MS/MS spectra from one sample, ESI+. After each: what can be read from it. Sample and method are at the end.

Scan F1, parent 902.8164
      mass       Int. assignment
  601.5779        117 C37H77O5+
  602.4993        289
  603.5603        999 C36H75O6+
  605.5723        164
  867.5087         55
  885.5553        444
Interpretation: Ion C57H108NO6+, likely [M+NH4]+ of C57H104O6; structure open. Confidence 0.95. tR 31.6 min.

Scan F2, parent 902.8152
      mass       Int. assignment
  601.5526        189 C40H73O3+
  602.4965        167
  603.5472        999
  604.6030         96 C40H78NO2+
  605.6048        100
  629.5756         82 C38H77O6+
  885.7513        319
Interpretation: Composition C57H108NO6+; not identified further. Likely class: Glycerolipids. Confidence 1.00. tR 9.6 min.

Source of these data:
Source: Mus musculus
MS platform: LTQ-FT Thermo Scientific
Sample metadata: genotype: wild type; material: hepatocyte lipid droplets; treatment: fasted, normal chow diet; method: phospholipid positive mode LC-MS, FT-ICR
Study: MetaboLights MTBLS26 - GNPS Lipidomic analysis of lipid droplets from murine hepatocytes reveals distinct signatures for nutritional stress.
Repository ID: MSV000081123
